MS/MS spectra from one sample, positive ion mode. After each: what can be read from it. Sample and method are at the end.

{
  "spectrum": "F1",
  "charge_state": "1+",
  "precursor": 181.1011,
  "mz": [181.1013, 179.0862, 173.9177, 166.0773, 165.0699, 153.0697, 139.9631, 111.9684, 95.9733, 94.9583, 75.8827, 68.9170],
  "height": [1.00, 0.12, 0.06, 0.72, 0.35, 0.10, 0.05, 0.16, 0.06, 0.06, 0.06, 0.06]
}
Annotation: The ion is C14H13+. Estimated probability 1.00. Retention 4.1 min. CE 30.
Fragment ions: 181.1013 C14H13+ (precursor); 166.0773 C13H10+•; 165.0699 C13H9+ (loss of CH4); 153.0697 C12H9+ (loss of C2H4)

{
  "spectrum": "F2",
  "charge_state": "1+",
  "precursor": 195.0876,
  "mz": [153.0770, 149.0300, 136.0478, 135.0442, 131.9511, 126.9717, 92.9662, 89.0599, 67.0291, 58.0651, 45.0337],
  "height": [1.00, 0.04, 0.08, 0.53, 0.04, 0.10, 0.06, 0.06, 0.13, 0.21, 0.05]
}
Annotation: The ion is C8H11N4O2+. Estimated probability 0.93. Retention 4.1 min. CE 30.
Fragment ions: 153.0770 C6H9N4O+ (loss of C2H2O); 67.0291 C3H3N2+; 58.0651 C3H8N+; 45.0337 C2H5O+

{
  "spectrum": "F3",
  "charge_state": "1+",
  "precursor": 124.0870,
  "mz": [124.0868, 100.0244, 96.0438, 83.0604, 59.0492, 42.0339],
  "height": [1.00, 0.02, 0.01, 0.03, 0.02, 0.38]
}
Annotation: The ion is C6H10N3+. Estimated probability 0.98. Retention 4.2 min. CE 30.
Fragment ions: 124.0868 C6H10N3+ (precursor); 83.0604 C4H7N2+ (loss of C2H3N); 42.0339 C2H4N+ (loss of C4H6N2)

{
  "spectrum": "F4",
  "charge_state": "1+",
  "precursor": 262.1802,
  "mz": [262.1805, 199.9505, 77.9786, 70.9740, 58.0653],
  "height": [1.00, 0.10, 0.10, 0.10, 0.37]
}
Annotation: The ion is C16H24NO2+. Estimated probability 0.92. Retention 4.3 min. CE 30.
Chance of each structure for C16H25NO3 [M+H-H2O]+: Axomadol, COc1cccc(C2(O)CC(O)CCC2CN(C)C)c1 (0.30); none of these (0.70)
Fragment ions: 262.1805 C16H24NO2+ (precursor); 58.0653 C3H8N+

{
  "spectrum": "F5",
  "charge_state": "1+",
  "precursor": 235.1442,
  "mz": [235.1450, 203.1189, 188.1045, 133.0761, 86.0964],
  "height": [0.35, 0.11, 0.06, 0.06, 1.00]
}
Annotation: The ion is C13H19N2O2+. Estimated probability 0.96. Retention 4.3 min. CE 30.
Fragment ions: 235.1450 C13H19N2O2+ (precursor); 203.1189 C12H15N2O+ (loss of CH4O); 133.0761 C8H9N2+; 86.0964 C5H12N+

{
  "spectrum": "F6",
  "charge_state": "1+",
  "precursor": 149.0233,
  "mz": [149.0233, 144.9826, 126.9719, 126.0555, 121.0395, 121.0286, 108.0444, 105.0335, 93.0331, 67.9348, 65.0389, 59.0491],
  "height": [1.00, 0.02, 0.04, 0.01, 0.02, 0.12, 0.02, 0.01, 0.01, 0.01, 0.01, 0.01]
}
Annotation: The ion is C8H5O3+. Estimated probability 1.00. Retention 4.3 min. CE 30.
Fragment ions: 149.0233 C8H5O3+ (precursor); 121.0286 C7H5O2+ (loss of CO); 105.0335 C7H5O+ (loss of CO2); 93.0331 C6H5O+ (loss of C2O2); 65.0389 C5H5+ (loss of C3O3)

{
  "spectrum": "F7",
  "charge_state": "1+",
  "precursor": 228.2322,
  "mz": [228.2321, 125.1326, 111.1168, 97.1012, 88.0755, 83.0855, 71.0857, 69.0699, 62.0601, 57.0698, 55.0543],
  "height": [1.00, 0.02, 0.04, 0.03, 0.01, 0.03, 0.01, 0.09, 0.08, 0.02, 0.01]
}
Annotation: C14H30NO+; most likely C14H29NO as [M+H]+. No structure assigned. Estimated probability 0.98. Retention 4.4 min. CE 30.
Fragment ions: 228.2321 C14H30NO+ (precursor); 125.1326 C9H17+; 111.1168 C8H15+; 97.1012 C7H13+; 88.0755 C4H10NO+; 83.0855 C6H11+; 71.0857 C5H11+; 69.0699 C5H9+; 62.0601 C2H8NO+; 57.0698 C4H9+; 55.0543 C4H7+

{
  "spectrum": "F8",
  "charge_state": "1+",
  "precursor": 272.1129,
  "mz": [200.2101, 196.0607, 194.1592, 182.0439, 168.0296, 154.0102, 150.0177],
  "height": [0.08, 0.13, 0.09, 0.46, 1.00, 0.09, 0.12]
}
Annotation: C12H18NO6+; most likely C12H17NO6 as [M+H]+. No structure assigned. Estimated probability 0.90. Retention 4.4 min. CE 30.
Fragment ions: 196.0607 C9H10NO4+ (loss of C3H8O2); 182.0439 C8H8NO4+ (loss of C4H10O2); 168.0296 C7H6NO4+

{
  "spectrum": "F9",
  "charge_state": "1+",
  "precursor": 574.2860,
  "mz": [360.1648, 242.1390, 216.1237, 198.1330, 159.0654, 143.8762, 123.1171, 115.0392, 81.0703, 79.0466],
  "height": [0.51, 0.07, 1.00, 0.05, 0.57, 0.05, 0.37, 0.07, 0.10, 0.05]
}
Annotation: Tentative composition C27H44NO12+. Estimated probability 0.78. Retention 4.4 min. CE 30.
Fragment ions: 360.1648 C16H26NO8+; 242.1390 C12H20NO4+; 216.1237 C10H18NO4+; 159.0654 C7H11O4+; 123.1171 C9H15+; 115.0392 C5H7O3+; 81.0703 C6H9+

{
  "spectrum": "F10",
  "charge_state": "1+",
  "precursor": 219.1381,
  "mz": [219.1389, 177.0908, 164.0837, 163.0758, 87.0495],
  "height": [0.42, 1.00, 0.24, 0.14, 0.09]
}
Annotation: The ion is C14H19O2+. Estimated probability 0.99. Retention 4.4 min. CE 30.
Chance of each structure for C14H18O2 [M+H]+: 2,2,7,7-tetramethyl-3,6-dihydrofuro[3,2-g][1]benzofuran, CC1(C)Cc2ccc3c(c2O1)OC(C)(C)C3 (0.24); 2,2-dimethyl-7-(2-methylprop-2-enoxy)-3H-1-benzofuran, C=C(C)COc1cccc2c1OC(C)(C)C2 (0.17); none of these (0.59)
Fragment ions: 219.1389 C14H19O2+ (precursor); 177.0908 C11H13O2+ (loss of C3H6); 164.0837 C10H12O2+•; 163.0758 C10H11O2+ (loss of C4H8)

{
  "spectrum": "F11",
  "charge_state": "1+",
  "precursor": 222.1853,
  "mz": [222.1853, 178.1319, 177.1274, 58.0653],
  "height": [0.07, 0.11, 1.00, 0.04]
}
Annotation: The ion is C14H24NO+. Estimated probability 1.00. Retention 4.5 min. CE 30.
Fragment ions: 222.1853 C14H24NO+ (precursor); 177.1274 C12H17O+ (loss of C2H7N); 58.0653 C3H8N+

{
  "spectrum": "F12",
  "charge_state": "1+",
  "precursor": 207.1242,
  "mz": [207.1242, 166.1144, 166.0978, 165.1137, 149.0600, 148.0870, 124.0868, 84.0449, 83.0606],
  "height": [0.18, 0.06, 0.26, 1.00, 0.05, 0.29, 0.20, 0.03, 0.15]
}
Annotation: C10H15N4O+; most likely C10H14N4O as [M+H]+. No structure assigned. Estimated probability 0.81. Retention 4.6 min. CE 30.
Fragment ions: 207.1242 C10H15N4O+ (precursor); 166.0978 C8H12N3O+ (loss of C2H3N); 165.1137 C8H13N4+ (loss of C2H2O); 148.0870 C8H10N3+ (loss of C2H5NO); 124.0868 C6H10N3+ (loss of C4H5NO); 83.0606 C4H7N2+

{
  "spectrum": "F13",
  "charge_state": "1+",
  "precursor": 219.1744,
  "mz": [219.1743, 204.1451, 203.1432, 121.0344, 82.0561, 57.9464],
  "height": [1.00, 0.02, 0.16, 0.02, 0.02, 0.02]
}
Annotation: The ion is C15H23O+. Estimated probability 0.95. Retention 4.7 min. CE 30.
Chance of each structure for C15H22O [M+H]+: 3,4,4a,8,8-pentamethyl-6,7-dihydro-5H-naphthalen-2-one, CC1=C(C)C2(C)CCCC(C)(C)C2=CC1=O (0.12); none of these (0.88)
Fragment ions: 219.1743 C15H23O+ (precursor); 203.1432 C14H19O+ (loss of CH4)

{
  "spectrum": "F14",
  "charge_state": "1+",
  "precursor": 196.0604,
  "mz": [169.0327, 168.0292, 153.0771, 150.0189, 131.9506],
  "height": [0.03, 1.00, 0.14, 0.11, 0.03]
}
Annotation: C9H10NO4+; most likely C9H9NO4 as [M+H]+. No structure assigned. Estimated probability 0.90. Retention 4.7 min. CE 30.
Chance of each structure for C9H9NO4 [M+H]+: ethyl 3-nitrobenzoate, CCOC(=O)c1cccc([N+](=O)[O-])c1 (0.08); ethyl 4-nitrobenzoate, CCOC(=O)c1ccc([N+](=O)[O-])cc1 (0.05); none of these (0.87)
Fragment ions: 168.0292 C7H6NO4+ (loss of C2H4); 150.0189 C7H4NO3+ (loss of C2H6O)

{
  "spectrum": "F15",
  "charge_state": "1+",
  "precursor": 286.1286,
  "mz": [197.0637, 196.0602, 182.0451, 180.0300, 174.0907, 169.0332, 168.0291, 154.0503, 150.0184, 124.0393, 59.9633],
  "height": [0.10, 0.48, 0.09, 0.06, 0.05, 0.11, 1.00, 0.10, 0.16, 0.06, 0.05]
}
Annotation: The ion is C13H20NO6+. Estimated probability 0.99. Retention 4.7 min. CE 30.
Fragment ions: 196.0602 C9H10NO4+ (loss of C4H10O2); 182.0451 C8H8NO4+; 174.0907 C11H12NO+; 168.0291 C7H6NO4+; 154.0503 C7H8NO3+; 150.0184 C7H4NO3+; 124.0393 C6H6NO2+

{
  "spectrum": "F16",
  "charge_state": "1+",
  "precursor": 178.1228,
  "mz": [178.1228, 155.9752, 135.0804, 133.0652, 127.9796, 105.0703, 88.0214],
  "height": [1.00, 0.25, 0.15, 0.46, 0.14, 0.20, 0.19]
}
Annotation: The ion is C11H16NO+. Estimated probability 0.99. Retention 4.7 min. CE 30.
Fragment ions: 178.1228 C11H16NO+ (precursor); 135.0804 C9H11O+ (loss of C2H5N); 133.0652 C9H9O+ (loss of C2H7N); 105.0703 C8H9+ (loss of C3H7NO)

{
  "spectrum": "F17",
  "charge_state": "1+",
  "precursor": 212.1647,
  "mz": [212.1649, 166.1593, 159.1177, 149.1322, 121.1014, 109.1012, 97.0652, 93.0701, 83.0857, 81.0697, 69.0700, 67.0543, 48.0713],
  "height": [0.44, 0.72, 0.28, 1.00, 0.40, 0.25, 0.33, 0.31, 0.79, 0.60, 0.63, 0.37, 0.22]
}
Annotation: The ion is C12H22NO2+. Estimated probability 1.00. Retention 4.7 min. CE 30.
Fragment ions: 212.1649 C12H22NO2+ (precursor); 166.1593 C11H20N+ (loss of CH2O2); 159.1177 C12H15+ (loss of 2 H2O + NH3); 149.1322 C11H17+ (loss of CH5NO2); 121.1014 C9H13+ (loss of C3H9NO2); 109.1012 C8H13+; 97.0652 C6H9O+; 93.0701 C7H9+; 83.0857 C6H11+; 81.0697 C6H9+; 69.0700 C5H9+; 67.0543 C5H7+

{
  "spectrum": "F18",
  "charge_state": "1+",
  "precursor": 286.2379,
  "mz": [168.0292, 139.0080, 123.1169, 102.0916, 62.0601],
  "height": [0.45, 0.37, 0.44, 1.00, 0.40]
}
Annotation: The ion is C16H32NO3+. Estimated probability 0.95. Retention 4.7 min. CE 30.
Chance of each structure for C16H31NO3 [M+H]+: Gly-C14:0, CCCCCCCCCCCCCC(=O)NCC(=O)O (0.34); none of these (0.66)
Fragment ions: 123.1169 C9H15+; 102.0916 C5H12NO+; 62.0601 C2H8NO+

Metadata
Mass spectrometer: Thermo Orbitrap Exploris 120
Run details: treatment: thermophilic isolate inoculated, 55 C for 48 hours; material: sterilized milk culture; method: positive ion mode; strain: isolate ER1; group: thermophile; chromatography: Reversed phase; ACQUITY UPLC HSS T3 (150 x 2.1mm,1.8um)
Data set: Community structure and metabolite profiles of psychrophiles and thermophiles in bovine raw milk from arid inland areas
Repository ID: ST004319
